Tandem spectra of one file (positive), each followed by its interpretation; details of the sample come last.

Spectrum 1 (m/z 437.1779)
m/z 71.0494 intensity 4 annotation C4H7O+
m/z 91.0542 intensity 12 annotation C7H7+
m/z 95.0855 intensity 5 annotation C7H11+
m/z 105.0699 intensity 6 annotation C8H9+
m/z 117.0699 intensity 5 annotation C9H9+
m/z 119.0854 intensity 13 annotation C9H11+
m/z 129.0698 intensity 5 annotation C10H9+
m/z 131.0854 intensity 8 annotation C10H11+
m/z 133.1011 intensity 14
m/z 142.0777 intensity 6
m/z 157.1012 intensity 6 annotation C12H13+
m/z 175.1117 intensity 42 annotation C12H15O+
m/z 235.1328 intensity 79 annotation C14H19O3+
m/z 236.1359 intensity 5
m/z 317.1355 intensity 37 annotation C16H22NaO5+
m/z 377.1571 intensity 100 annotation C18H26NaO7+ (loss of C2H4O2)
m/z 378.1605 intensity 10
m/z 437.1776 intensity 44 annotation C20H30NaO9+ (precursor)
Interpretation: Ion C20H30NaO9+, likely [M+Na]+ of C20H30O9; structure open. Class: Carboxylic acids and derivatives. Estimated probability 0.99. Retention 267 s.
Chance of each structure for C20H30O9 [M+Na]+: C=C(CCOC(C)=O)CC1CC(OC(C)=O)C(OC(C)=O)C(CCOC(C)=O)O1 (11%); CC(=O)OC(C)CC(CC(CC1CC2CC(CC(=O)O2)O1)OC(C)=O)OC(C)=O (in silico) (9%); CC(=O)OC(C)CC(CC(CC1CC(OC(C)=O)C=CO1)OC(C)=O)OC(C)=O (in silico) (5%); C=CC(CC(COC(C)=O)OC(C)=O)OC(C=C)CC(COC(C)=O)OC(C)=O (4%); other (71%)

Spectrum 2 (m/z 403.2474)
m/z 99.0439 intensity 10 annotation C5H7O2+
m/z 145.1010 intensity 11 annotation C11H13+
m/z 147.1167 intensity 13 annotation C11H15+
m/z 159.1168 intensity 16 annotation C12H15+
m/z 195.1167 intensity 13 annotation C15H15+
m/z 197.1323 intensity 28 annotation C15H17+
m/z 211.1481 intensity 14 annotation C16H19+
m/z 225.1273 intensity 10 annotation C16H17O+
m/z 241.1221 intensity 14 annotation C16H17O2+
m/z 257.1534 intensity 16 annotation C17H21O2+
m/z 303.2097 intensity 21 annotation C23H27+
m/z 321.2209 intensity 50 annotation C23H29O+ (loss of CH6O4)
m/z 331.2054 intensity 13 annotation C24H27O+ (loss of H8O4)
m/z 339.2318 intensity 65 annotation C23H31O2+ (loss of CH2O2 + H2O)
m/z 349.2162 intensity 57 annotation C24H29O2+ (loss of 3 H2O)
m/z 367.2267 intensity 100 annotation C24H31O3+ (loss of 2 H2O)
m/z 368.2300 intensity 11
m/z 385.2372 intensity 33 annotation C24H33O4+ (loss of H2O)
Interpretation: Neutral formula C24H34O5 ([M+H]+); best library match Dehydrocholic acid, SMILES CC(CCC(=O)O)C1CCC2C3C(=O)CC4CC(=O)CCC4(C)C3CC(=O)C12C. Retention 267 s.

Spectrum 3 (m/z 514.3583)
m/z 59.0496 intensity 87 annotation C3H7O+
m/z 89.0597 intensity 6 annotation C4H9O2+
m/z 103.0753 intensity 15 annotation C5H11O2+
m/z 117.0910 intensity 11 annotation C6H13O2+
m/z 131.0703 intensity 100 annotation C6H11O3+
m/z 151.0754 intensity 4 annotation C9H11O2+
Interpretation: Ion C24H52NO10+, likely [M+NH4]+ of C24H48O10; structure open. Estimated probability 0.95. Retention 274 s.
Chance of each structure for C24H48O10 [M+NH4]+: CC(O)COC(C)COC(C)COC(C)COC(C)COC(C)COC(C)COC(C)C(=O)O (in silico) (16%); CC(O)COC(C)COC(C)COC(C)C(=O)OC(C)COC(C)COC(C)COC(C)CO (8%); CC(O)COC(C)COC(C)COC(C)COC(C)COC(C)COC(C)COCCC(=O)O (4%); other (72%)

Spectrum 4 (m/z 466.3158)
m/z 76.0395 intensity 45 annotation C2H6NO2+
m/z 81.0700 intensity 19 annotation C6H9+
m/z 95.0855 intensity 14 annotation C7H11+
m/z 107.0855 intensity 15 annotation C8H11+
m/z 109.1011 intensity 20 annotation C8H13+
m/z 158.0812 intensity 48 annotation C7H12NO3+ from *C(C)CCC(O)=NCC(=O)O
m/z 159.1168 intensity 17 annotation C12H15+
m/z 199.1482 intensity 16 annotation C15H19+
m/z 209.1324 intensity 34 annotation C16H17+
m/z 213.1636 intensity 22 annotation C16H21+
m/z 227.1434 intensity 24 annotation C16H19O+
m/z 227.1789 intensity 14 annotation C17H23+
m/z 319.2417 intensity 39 annotation C24H31+
m/z 337.2521 intensity 77 annotation C24H33O+
m/z 395.2956 intensity 14
m/z 412.2846 intensity 100 annotation C26H38NO3+ (loss of 3 H2O)
m/z 413.3025 intensity 25
m/z 430.2948 intensity 16 annotation C26H40NO4+ (loss of 2 H2O)
Interpretation: Level 2: glycocholic acid | C26H43NO6 | [M+H]+ | C12CCC(C(C)CCC(O)=NCC(=O)O)C1(C)C(O)CC1C2C(O)CC2CC(O)CCC21C. Retention 269 s.

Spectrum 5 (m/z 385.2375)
m/z 93.0697 intensity 23 annotation C7H9+
m/z 95.0855 intensity 30 annotation C7H11+
m/z 107.0853 intensity 19 annotation C8H11+
m/z 119.0854 intensity 18 annotation C9H11+
m/z 145.1011 intensity 23 annotation C11H13+
m/z 147.1168 intensity 33 annotation C11H15+
m/z 159.1168 intensity 29 annotation C12H15+
m/z 195.1167 intensity 23 annotation C15H15+
m/z 197.1323 intensity 47 annotation C15H17+
m/z 211.1484 intensity 22 annotation C16H19+
m/z 241.1222 intensity 22 annotation C16H17O2+
m/z 257.1536 intensity 24 annotation C17H21O2+
m/z 303.2099 intensity 25 annotation C23H27+ (loss of CH6O4)
m/z 321.2207 intensity 63 annotation C23H29O+ (loss of CH2O2 + H2O)
m/z 339.2318 intensity 57 annotation C23H31O2+ (loss of CH2O2)
m/z 349.2161 intensity 62 annotation C24H29O2+ (loss of 2 H2O)
m/z 367.2264 intensity 100 annotation C24H31O3+ (loss of H2O)
m/z 385.2318 intensity 26
Interpretation: Ion formula C24H33O4+; adduct and structure open. Class: Steroids and steroid derivatives. Estimated probability 1.00. Retention 268 s.

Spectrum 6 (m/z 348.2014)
m/z 67.0545 intensity 26 annotation C5H7+
m/z 69.0702 intensity 4 annotation C5H9+
m/z 81.0700 intensity 7 annotation C6H9+
m/z 93.0698 intensity 7 annotation C7H9+
m/z 107.0855 intensity 10 annotation C8H11+
m/z 109.1011 intensity 35 annotation C8H13+
m/z 123.1167 intensity 4 annotation C9H15+
m/z 133.1011 intensity 6
m/z 151.1118 intensity 100 annotation C10H15O+
m/z 152.1150 intensity 5
m/z 169.1222 intensity 11 annotation C10H17O2+
m/z 211.1328 intensity 22 annotation C12H19O3+
m/z 271.1535 intensity 5 annotation C14H23O5+ (loss of C2H7NO2)
Interpretation: Ion C16H30NO7+, likely [M+NH4]+ of C16H26O7; structure open. Estimated probability 0.98. Retention 268 s.

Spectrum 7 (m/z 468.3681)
m/z 81.0700 intensity 33 annotation C6H9+
m/z 95.0855 intensity 27 annotation C7H11+
m/z 109.1012 intensity 45 annotation C8H13+
m/z 121.1012 intensity 17 annotation C9H13+
m/z 145.1012 intensity 32 annotation C11H13+
m/z 159.1168 intensity 19 annotation C12H15+
m/z 169.1011 intensity 26 annotation C13H13+
m/z 171.1168 intensity 24 annotation C13H15+
m/z 211.1481 intensity 33 annotation C16H19+
m/z 251.1790 intensity 37 annotation C19H23+
m/z 253.1949 intensity 27 annotation C19H25+
m/z 279.2100 intensity 19
m/z 297.2206 intensity 31
m/z 361.2892 intensity 29
m/z 379.2997 intensity 100 annotation C27H39O+ (loss of H11NO4)
m/z 397.3100 intensity 91 annotation C27H41O2+ (loss of H9NO3)
m/z 415.3209 intensity 54 annotation C27H43O3+ (loss of 2 H2O + NH3)
m/z 433.3320 intensity 21 annotation C27H45O4+ (loss of H2O + NH3)
Interpretation: Ion C27H50NO5+, likely [M+NH4]+ of C27H46O5; structure open. Class: Steroids and steroid derivatives. Estimated probability 0.94. Retention 284 s.

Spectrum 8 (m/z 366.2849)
m/z 57.0339 intensity 100 annotation C3H5O+
m/z 59.0496 intensity 27 annotation C3H7O+
m/z 79.0543 intensity 4 annotation C6H7+
m/z 81.0700 intensity 9 annotation C6H9+
m/z 93.0699 intensity 4 annotation C7H9+
m/z 99.0804 intensity 18 annotation C6H11O+
m/z 101.0961 intensity 5 annotation C6H13O+
m/z 115.0753 intensity 14 annotation C6H11O2+
m/z 117.0910 intensity 7 annotation C6H13O2+
m/z 157.1224 intensity 39 annotation C9H17O2+
m/z 225.1848 intensity 4
m/z 307.1147 intensity 5
m/z 307.1510 intensity 4
m/z 349.2585 intensity 5 annotation C18H37O6+ (loss of NH3)
Interpretation: Ion C18H40NO6+, likely [M+NH4]+ of C18H36O6; structure open. Estimated probability 0.91. Retention 282 s.
Chance of each structure for C18H36O6 [M+NH4]+: 1,5,9,13,17,21-hexaoxacyclotetracosane, C1COCCCOCCCOCCCOCCCOCCCOC1 (8%); CC1COC(C)COC(C)COC(C)COC(C)COC(C)CO1 (6%); C=CCOCC(C)OCC(C)OCC(C)OCC(C)OCC(C)O (4%); other (82%)

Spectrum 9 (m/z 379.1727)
m/z 81.0700 intensity 9 annotation C6H9+
m/z 93.0699 intensity 9 annotation C7H9+
m/z 95.0856 intensity 5 annotation C7H11+
m/z 99.0804 intensity 9 annotation C6H11O+
m/z 105.0699 intensity 6 annotation C8H9+
m/z 107.0855 intensity 7 annotation C8H11+
m/z 119.0856 intensity 6 annotation C9H11+
m/z 121.1011 intensity 8 annotation C9H13+
m/z 131.0856 intensity 7 annotation C10H11+
m/z 133.1010 intensity 6
m/z 135.1167 intensity 8 annotation C10H15+
m/z 159.1169 intensity 14 annotation C12H15+
m/z 177.1273 intensity 14 annotation C12H17O+
m/z 237.1483 intensity 11 annotation C14H21O3+
m/z 297.1689 intensity 10 annotation C16H25O5+ (loss of C2H3NaO2)
m/z 319.1513 intensity 100 annotation C16H24NaO5+ (loss of C2H4O2)
m/z 320.1546 intensity 8
m/z 379.1723 intensity 44 annotation C18H28NaO7+ (precursor)
Interpretation: Ion C18H28NaO7+, likely [M+Na]+ of C18H28O7; structure open. Estimated probability 0.96. Retention 279 s.

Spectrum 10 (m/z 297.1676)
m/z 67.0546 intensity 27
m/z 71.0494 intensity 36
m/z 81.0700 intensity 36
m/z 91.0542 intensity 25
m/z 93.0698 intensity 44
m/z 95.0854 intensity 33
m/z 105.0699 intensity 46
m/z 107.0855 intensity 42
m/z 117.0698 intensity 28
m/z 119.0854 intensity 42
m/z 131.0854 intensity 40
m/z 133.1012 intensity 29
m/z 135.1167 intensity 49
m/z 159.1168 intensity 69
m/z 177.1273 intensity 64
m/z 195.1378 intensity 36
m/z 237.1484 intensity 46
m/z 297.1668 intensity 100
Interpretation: Unknown. Retention 279 s.

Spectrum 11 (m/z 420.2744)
m/z 95.0854 intensity 18 annotation C7H11+
m/z 107.0855 intensity 11 annotation C8H11+
m/z 145.1011 intensity 18 annotation C11H13+
m/z 147.1168 intensity 13 annotation C11H15+
m/z 159.1167 intensity 17 annotation C12H15+
m/z 195.1168 intensity 12 annotation C15H15+
m/z 197.1322 intensity 19 annotation C15H17+
m/z 251.1791 intensity 16
m/z 257.1535 intensity 11 annotation C17H21O2+
m/z 303.2100 intensity 14
m/z 321.2210 intensity 37 annotation C23H29O+ (loss of CH9NO4)
m/z 339.2319 intensity 53 annotation C23H31O2+ (loss of CH7NO3)
m/z 349.2162 intensity 47 annotation C24H29O2+ (loss of H9NO3)
m/z 365.2836 intensity 13
m/z 367.2267 intensity 100 annotation C24H31O3+ (loss of 2 H2O + NH3)
m/z 383.2941 intensity 11
m/z 385.2372 intensity 89 annotation C24H33O4+ (loss of H2O + NH3)
m/z 403.2480 intensity 28 annotation C24H35O5+ (loss of NH3)
Interpretation: Level 3: C24H34O5 | [M+NH4]+ | Dehydrocholic acid or isomer | CC(CCC(=O)O)C1CCC2C3C(=O)CC4CC(=O)CCC4(C)C3CC(=O)C12C. Retention 267 s.

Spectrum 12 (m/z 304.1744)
m/z 57.0339 intensity 7 annotation C3H5O+
m/z 57.0703 intensity 8 annotation C4H9+
m/z 67.0546 intensity 4 annotation C5H7+
m/z 79.0544 intensity 46 annotation C6H7+
m/z 81.0700 intensity 8 annotation C6H9+
m/z 83.0492 intensity 5 annotation C5H7O+
m/z 95.0855 intensity 6 annotation C7H11+
m/z 105.0698 intensity 4 annotation C8H9+
m/z 107.0855 intensity 100 annotation C8H11+
m/z 109.0648 intensity 4 annotation C7H9O+
m/z 123.1169 intensity 4 annotation C9H15+
m/z 125.0960 intensity 91 annotation C8H13O+
m/z 127.1117 intensity 4 annotation C8H15O+
m/z 137.0457 intensity 24
m/z 167.1066 intensity 8 annotation C10H15O2+
m/z 180.1015 intensity 6
m/z 185.1169 intensity 5 annotation C10H17O3+
m/z 227.1276 intensity 16 annotation C12H19O4+ (loss of C2H7NO2)
Interpretation: Ion C14H26NO6+, likely [M+NH4]+ of C14H22O6; structure open. Estimated probability 0.92. Retention 278 s.

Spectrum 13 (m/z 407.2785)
m/z 95.0854 intensity 15 annotation C7H11+
m/z 145.1011 intensity 15 annotation C11H13+
m/z 157.1013 intensity 12 annotation C12H13+
m/z 199.1480 intensity 13 annotation C15H19+
m/z 209.1328 intensity 12 annotation C16H17+
m/z 213.1637 intensity 14 annotation C16H21+
m/z 227.1431 intensity 14
m/z 235.1481 intensity 21
m/z 243.1378 intensity 31
m/z 245.1535 intensity 19 annotation C16H21O2+
m/z 253.1585 intensity 20
m/z 271.1689 intensity 24
m/z 307.2411 intensity 25 annotation C23H31+
m/z 317.2269 intensity 22 annotation C24H29+ (loss of H10O5)
m/z 335.2365 intensity 52 annotation C24H31O+ (loss of H8O4)
m/z 353.2476 intensity 100 annotation C24H33O2+ (loss of 3 H2O)
m/z 354.2513 intensity 12
m/z 371.2580 intensity 32 annotation C24H35O3+ (loss of 2 H2O)
Interpretation: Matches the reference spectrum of 3-alpha-7-beta-12-keto. Formula C24H38O5, ion [M+H]+, structure CC(CCC(=O)O)C1CCC2C3C(O)CC4CC(O)CCC4(C)C3CC(=O)C12C. Class: Lipids and lipid-like molecules / Steroids and steroid derivatives. Retention 274 s.

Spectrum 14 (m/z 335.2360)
m/z 81.0700 intensity 6 annotation C6H9+
m/z 85.0648 intensity 7 annotation C5H9O+
m/z 93.0698 intensity 9 annotation C7H9+
m/z 95.0855 intensity 10 annotation C7H11+
m/z 119.0854 intensity 9 annotation C9H11+
m/z 157.1011 intensity 6 annotation C12H13+
m/z 183.1167 intensity 9 annotation C14H15+
m/z 199.1479 intensity 8 annotation C15H19+
m/z 209.1324 intensity 100 annotation C16H17+
m/z 210.1357 intensity 8
m/z 223.1480 intensity 6 annotation C17H19+
m/z 227.1430 intensity 69 annotation C16H19O+
m/z 235.1481 intensity 12 annotation C18H19+
m/z 253.1583 intensity 18 annotation C18H21O+ (loss of C6H10)
m/z 263.1788 intensity 6 annotation C20H23+ (loss of C4H8O)
m/z 291.2097 intensity 7 annotation C22H27+ (loss of C2H4O)
m/z 317.2259 intensity 55 annotation C24H29+ (loss of H2O)
m/z 335.2369 intensity 60 annotation C24H31O+ (precursor)
Interpretation: Ion formula probably C24H31O+. Estimated probability 0.85. Retention 276 s.

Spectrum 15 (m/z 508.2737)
m/z 81.0700 intensity 5 annotation C6H9+
m/z 83.0492 intensity 100 annotation C5H7O+
m/z 93.0698 intensity 5 annotation C7H9+
m/z 95.0855 intensity 9 annotation C7H11+
m/z 105.0698 intensity 5 annotation C8H9+
m/z 109.0647 intensity 4 annotation C7H9O+
m/z 117.0698 intensity 6 annotation C9H9+
m/z 119.0855 intensity 6 annotation C9H11+
m/z 131.0855 intensity 9 annotation C10H11+
m/z 145.1011 intensity 9 annotation C11H13+
m/z 147.1168 intensity 11 annotation C11H15+
m/z 173.1324 intensity 10 annotation C13H17+
m/z 191.1429 intensity 30 annotation C13H19O+
Interpretation: Ion C23H42NO11+, likely [M+NH4]+ of C23H38O11; structure open. Estimated probability 0.90. Retention 278 s.

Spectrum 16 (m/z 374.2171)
m/z 81.0700 intensity 13 annotation C6H9+
m/z 91.0542 intensity 14 annotation C7H7+
m/z 93.0699 intensity 32 annotation C7H9+
m/z 95.0491 intensity 23 annotation C6H7O+
m/z 95.0855 intensity 11 annotation C7H11+
m/z 105.0699 intensity 15 annotation C8H9+
m/z 107.0855 intensity 18 annotation C8H11+
m/z 117.0697 intensity 13 annotation C9H9+
m/z 119.0855 intensity 45 annotation C9H11+
m/z 121.0647 intensity 11 annotation C8H9O+
m/z 131.0854 intensity 20 annotation C10H11+
m/z 133.1011 intensity 24
m/z 135.0805 intensity 11 annotation C9H11O+
m/z 135.1167 intensity 28 annotation C10H15+
m/z 159.1169 intensity 64 annotation C12H15+
m/z 177.1273 intensity 100 annotation C12H17O+
m/z 237.1483 intensity 33 annotation C14H21O3+
m/z 297.1689 intensity 23 annotation C16H25O5+ (loss of C2H7NO2)
Interpretation: Ion C18H32NO7+, likely [M+NH4]+ of C18H28O7; structure open. Estimated probability 0.99. Retention 281 s.

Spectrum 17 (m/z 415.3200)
m/z 81.0700 intensity 46 annotation C6H9+
m/z 89.0597 intensity 100
m/z 95.0855 intensity 59 annotation C7H11+
m/z 109.1012 intensity 64 annotation C8H13+
m/z 127.1116 intensity 46 annotation C8H15O+
m/z 133.0858 intensity 52
m/z 145.1011 intensity 45 annotation C11H13+
m/z 169.1011 intensity 38 annotation C13H13+
m/z 183.1167 intensity 35 annotation C14H15+
m/z 211.1480 intensity 37 annotation C16H19+
m/z 228.1052 intensity 54
m/z 251.1791 intensity 41
m/z 253.1946 intensity 51 annotation C19H25+
m/z 297.2204 intensity 50 annotation C21H29O+
m/z 300.1256 intensity 58
m/z 361.2891 intensity 48 annotation C27H37+ (loss of 3 H2O)
m/z 379.2999 intensity 100 annotation C27H39O+ (loss of 2 H2O)
m/z 397.3104 intensity 48 annotation C27H41O2+ (loss of H2O)
Interpretation: Ion formula C27H43O3+; adduct and structure open. Estimated probability 0.99. Retention 277 s.

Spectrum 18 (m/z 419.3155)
m/z 81.0700 intensity 48
m/z 93.0698 intensity 39 annotation C7H9+
m/z 95.0855 intensity 92 annotation C7H11+
m/z 107.0854 intensity 34 annotation C8H11+
m/z 119.0854 intensity 33 annotation C9H11+
m/z 143.0854 intensity 37 annotation C11H11+
m/z 145.1012 intensity 79 annotation C11H13+
m/z 169.1012 intensity 46 annotation C13H13+
m/z 183.1169 intensity 40 annotation C14H15+
m/z 187.1480 intensity 36 annotation C14H19+
m/z 197.1325 intensity 34 annotation C15H17+
m/z 239.1793 intensity 48
m/z 251.1792 intensity 100
m/z 283.2066 intensity 42
m/z 347.2732 intensity 58 annotation C26H35+ (loss of H8O4)
m/z 365.2838 intensity 99 annotation C26H37O+ (loss of 3 H2O)
m/z 383.2944 intensity 84 annotation C26H39O2+ (loss of 2 H2O)
m/z 401.3052 intensity 36
Interpretation: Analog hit: 5beta-Bufol | CC(CCCC(C)(O)CO)C1CCC2C3C(O)CC4CC(O)CCC4(C)C3CC(O)C12C | [M+H-H2O]+ | delta -16.0313 | -CH4. That gives C26H43O4+. The scaffold is a hypothesis. Retention 269 s.

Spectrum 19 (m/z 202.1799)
m/z 57.0703 intensity 11 annotation C4H9+
m/z 62.0604 intensity 12 annotation C2H8NO+
m/z 71.0858 intensity 11 annotation C5H11+
m/z 72.0446 intensity 14 annotation C3H6NO+
m/z 156.1747 intensity 13 annotation C10H22N+ (loss of CH2O2)
m/z 174.1852 intensity 100 annotation C10H24NO+ (loss of CO)
m/z 175.1886 intensity 5
m/z 184.1695 intensity 38 annotation C11H22NO+ (loss of H2O)
m/z 202.1799 intensity 50 annotation C11H24NO2+ (precursor)
Interpretation: Ion C11H24NO2+, likely [M+H]+ of C11H23NO2; structure open. Estimated probability 0.99. Retention 273 s.
Chance of each structure for C11H23NO2 [M+H]+: CCCCCCCCN(C=O)CCO (in silico) (19%); other (81%)

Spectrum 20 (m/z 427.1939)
m/z 67.0546 intensity 15 annotation C5H7+
m/z 81.0700 intensity 31 annotation C6H9+
m/z 91.0541 intensity 11 annotation C7H7+
m/z 93.0699 intensity 15 annotation C7H9+
m/z 95.0855 intensity 23 annotation C7H11+
m/z 101.0597 intensity 100 annotation C5H9O2+
m/z 105.0699 intensity 17 annotation C8H9+
m/z 107.0854 intensity 14 annotation C8H11+
m/z 109.1012 intensity 23 annotation C8H13+
m/z 119.0856 intensity 18 annotation C9H11+
m/z 121.1012 intensity 13 annotation C9H13+
m/z 139.0365 intensity 16 annotation C5H8NaO3+
m/z 147.1168 intensity 27 annotation C11H15+
m/z 307.1524 intensity 22
m/z 353.2476 intensity 23
m/z 355.2566 intensity 25
m/z 367.1717 intensity 39 annotation C17H28NaO7+ (loss of C2H4O2)
m/z 427.1918 intensity 63 annotation C19H32NaO9+ (precursor)
Interpretation: Ion C19H32NaO9+, likely [M+Na]+ of C19H32O9; structure open. Estimated probability 0.94. Retention 273 s.

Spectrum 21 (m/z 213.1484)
m/z 67.0545 intensity 11 annotation C5H7+
m/z 69.0702 intensity 6 annotation C5H9+
m/z 71.0494 intensity 54 annotation C4H7O+
m/z 79.0544 intensity 4 annotation C6H7+
m/z 81.0700 intensity 8 annotation C6H9+
m/z 83.0856 intensity 10 annotation C6H11+
m/z 93.0699 intensity 21 annotation C7H9+
m/z 95.0855 intensity 100 annotation C7H11+
m/z 97.0647 intensity 11 annotation C6H9O+
m/z 107.0855 intensity 23 annotation C8H11+
m/z 109.1011 intensity 10 annotation C8H13+
m/z 135.1167 intensity 30 annotation C10H15+ (loss of C2H6O3)
m/z 153.1274 intensity 14 annotation C10H17O+ (loss of C2H4O2)
Interpretation: Ion formula C12H21O3+; adduct and structure open. Estimated probability 1.00. Retention 270 s.

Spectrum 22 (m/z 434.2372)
m/z 81.0700 intensity 23 annotation C6H9+
m/z 91.0542 intensity 25 annotation C7H7+
m/z 93.0698 intensity 23 annotation C7H9+
m/z 105.0698 intensity 36 annotation C8H9+
m/z 107.0855 intensity 29 annotation C8H11+
m/z 117.0698 intensity 17 annotation C9H9+
m/z 119.0855 intensity 81 annotation C9H11+
m/z 123.0803 intensity 67 annotation C8H11O+
m/z 131.0855 intensity 22 annotation C10H11+
m/z 133.1011 intensity 33
m/z 135.1167 intensity 34 annotation C10H15+
m/z 159.1168 intensity 81 annotation C12H15+
m/z 177.1273 intensity 100 annotation C12H17O+
m/z 183.1015 intensity 63 annotation C10H15O3+
m/z 195.1377 intensity 16 annotation C12H19O2+
m/z 237.1484 intensity 77 annotation C14H21O3+
m/z 297.1689 intensity 66 annotation C16H25O5+
m/z 357.1909 intensity 16 annotation C18H29O7+ (loss of C2H7NO2)
Interpretation: Ion C20H36NO9+, likely [M+NH4]+ of C20H32O9; structure open. Class: Carboxylic acids and derivatives. Estimated probability 1.00. Retention 270 s.

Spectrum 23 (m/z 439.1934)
m/z 81.0700 intensity 6 annotation C6H9+
m/z 91.0542 intensity 6 annotation C7H7+
m/z 93.0698 intensity 5 annotation C7H9+
m/z 95.0855 intensity 6 annotation C7H11+
m/z 105.0698 intensity 7 annotation C8H9+
m/z 107.0855 intensity 7 annotation C8H11+
m/z 119.0855 intensity 23 annotation C9H11+
m/z 123.0804 intensity 8 annotation C8H11O+
m/z 131.0854 intensity 5 annotation C10H11+
m/z 133.1010 intensity 7
m/z 135.1167 intensity 7 annotation C10H15+
m/z 159.1168 intensity 15 annotation C12H15+
m/z 177.1273 intensity 12 annotation C12H17O+
m/z 259.1299 intensity 5 annotation C14H20NaO3+
m/z 319.1511 intensity 33 annotation C16H24NaO5+
m/z 379.1725 intensity 72 annotation C18H28NaO7+ (loss of C2H4O2)
m/z 380.1761 intensity 7
m/z 439.1932 intensity 100 annotation C20H32NaO9+ (precursor)
Interpretation: Ion C20H32NaO9+, likely [M+Na]+ of C20H32O9; structure open. Class: Carboxylic acids and derivatives. Estimated probability 0.99. Retention 270 s.

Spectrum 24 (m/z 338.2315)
m/z 60.0812 intensity 13 annotation C3H10N+
m/z 79.0543 intensity 7 annotation C6H7+
m/z 81.0699 intensity 5 annotation C6H9+
m/z 85.0285 intensity 100 annotation C4H5O2+
m/z 93.0699 intensity 8 annotation C7H9+
m/z 107.0854 intensity 5 annotation C8H11+
m/z 133.1010 intensity 6
m/z 135.1168 intensity 10 annotation C10H15+
m/z 144.1018 intensity 4 annotation C7H14NO2+
m/z 149.1324 intensity 13 annotation C11H17+
m/z 159.1168 intensity 6 annotation C12H15+
m/z 177.1273 intensity 7 annotation C12H17O+
m/z 279.1582 intensity 18 annotation C16H23O4+ (loss of C3H9N)
m/z 338.2321 intensity 56 annotation C19H32NO4+ (precursor)
Interpretation: Level 3: CAR 12:3 | C19H31NO4 | [M+H]+. Double-bond position and branching are not determined. Retention 276 s.

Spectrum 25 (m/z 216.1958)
m/z 87.0441 intensity 9 annotation C4H7O2+
m/z 156.1747 intensity 14 annotation C10H22N+ (loss of C2H4O2)
m/z 174.1852 intensity 100 annotation C10H24NO+ (loss of C2H2O)
m/z 175.1886 intensity 5
m/z 198.1850 intensity 12 annotation C12H24NO+ (loss of H2O)
m/z 216.1959 intensity 22 annotation C12H26NO2+ (precursor)
Interpretation: Ion C12H26NO2+, likely [M+H]+ of C12H25NO2; structure open. Class: Carboxylic acids and derivatives. Estimated probability 1.00. Retention 281 s.
Chance of each structure for C12H25NO2 [M+H]+: CCCCCCCCN(CCO)C(C)=O (in silico) (20%); other (80%)

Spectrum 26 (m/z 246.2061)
m/z 57.0703 intensity 5 annotation C4H9+
m/z 71.0858 intensity 5 annotation C5H11+
m/z 72.0446 intensity 16 annotation C3H6NO+
m/z 156.1747 intensity 12 annotation C10H22N+ (loss of C3H6O3)
m/z 184.1696 intensity 100 annotation C11H22NO+ (loss of C2H6O2)
m/z 184.2051 intensity 13 annotation C12H26N+ (loss of CH2O3)
m/z 185.1730 intensity 5
m/z 199.0384 intensity 5
m/z 218.2117 intensity 7 annotation C12H28NO2+ (loss of CO)
Interpretation: Ion C13H28NO3+, likely [M+H]+ of C13H27NO3; structure open. Estimated probability 0.98. Retention 281 s.
Chance of each structure for C13H27NO3 [M+H]+: CCCCCCCCN(C=O)CCOCCO (in silico) (14%); N-[2-(2-hydroxyethoxy)ethyl]nonanamide, CCCCCCCCC(=O)NCCOCCO (8%); other (78%)

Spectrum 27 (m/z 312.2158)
m/z 67.0545 intensity 9 annotation C5H7+
m/z 81.0699 intensity 26 annotation C6H9+
m/z 85.0284 intensity 100 annotation C4H5O2+
m/z 85.0648 intensity 9 annotation C5H9O+
m/z 93.0698 intensity 10 annotation C7H9+
m/z 95.0491 intensity 8 annotation C6H7O+
m/z 95.0855 intensity 10 annotation C7H11+
m/z 107.0854 intensity 17 annotation C8H11+
m/z 109.1011 intensity 14 annotation C8H13+
m/z 110.0600 intensity 57 annotation C6H8NO+
m/z 123.1167 intensity 26 annotation C9H15+
m/z 133.1011 intensity 16
m/z 151.1117 intensity 67 annotation C10H15O+
m/z 169.1222 intensity 24 annotation C10H17O2+
m/z 210.1487 intensity 7 annotation C12H20NO2+
m/z 252.1592 intensity 7 annotation C14H22NO3+ (loss of C3H8O)
m/z 253.1430 intensity 38 annotation C14H21O4+ (loss of C3H9N)
m/z 312.2155 intensity 42 annotation C17H30NO4+ (precursor)
Interpretation: [M+H]+ of CAR 10:2, C17H29NO4 (rule-based lipid annotation). Retention 282 s.

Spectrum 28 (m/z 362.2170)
m/z 79.0544 intensity 5 annotation C6H7+
m/z 81.0700 intensity 9 annotation C6H9+
m/z 93.0699 intensity 11 annotation C7H9+
m/z 95.0855 intensity 8 annotation C7H11+
m/z 105.0699 intensity 17 annotation C8H9+
m/z 107.0855 intensity 25 annotation C8H11+
m/z 109.0648 intensity 5 annotation C7H9O+
m/z 119.0856 intensity 4 annotation C9H11+
m/z 121.1011 intensity 12 annotation C9H13+
m/z 123.0804 intensity 13 annotation C8H11O+
m/z 123.1167 intensity 10 annotation C9H15+
m/z 147.1168 intensity 24 annotation C11H15+
m/z 165.1274 intensity 76 annotation C11H17O+
m/z 166.1308 intensity 4
m/z 183.1377 intensity 5 annotation C11H19O2+
m/z 225.1486 intensity 100 annotation C13H21O3+
m/z 226.1519 intensity 7
m/z 285.1684 intensity 7 annotation C15H25O5+ (loss of C2H7NO2)
Interpretation: Ion C17H32NO7+, likely [M+NH4]+ of C17H28O7; structure open. Class: Carboxylic acids and derivatives. Estimated probability 0.99. Retention 273 s.

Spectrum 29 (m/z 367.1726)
m/z 81.0700 intensity 7 annotation C6H9+
m/z 93.0699 intensity 5 annotation C7H9+
m/z 95.0855 intensity 6 annotation C7H11+
m/z 105.0699 intensity 7 annotation C8H9+
m/z 107.0855 intensity 20 annotation C8H11+
m/z 119.0855 intensity 4 annotation C9H11+
m/z 121.1011 intensity 7 annotation C9H13+
m/z 123.0804 intensity 5 annotation C8H11O+
m/z 123.1167 intensity 6 annotation C9H15+
m/z 147.1167 intensity 17 annotation C11H15+
m/z 165.1274 intensity 27 annotation C11H17O+
m/z 192.0477 intensity 6
m/z 225.1487 intensity 18 annotation C13H21O3+
m/z 247.1302 intensity 52 annotation C13H20NaO3+
m/z 307.1509 intensity 89 annotation C15H24NaO5+ (loss of C2H4O2)
m/z 308.1542 intensity 6
m/z 367.1720 intensity 100 annotation C17H28NaO7+ (precursor)
Interpretation: Ion C17H28NaO7+, likely [M+Na]+ of C17H28O7; structure open. Class: Carboxylic acids and derivatives. Estimated probability 0.96. Retention 278 s.

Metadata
Organism or sample type: Homo sapiens
Instrument: Q Exactive
Study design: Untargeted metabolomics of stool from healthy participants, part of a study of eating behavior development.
This injection: method: C18 RP-UHPLC, Q Exactive, positive mode; extract: ethanol-water (9:1); clinical group: healthy; material: stool
Title: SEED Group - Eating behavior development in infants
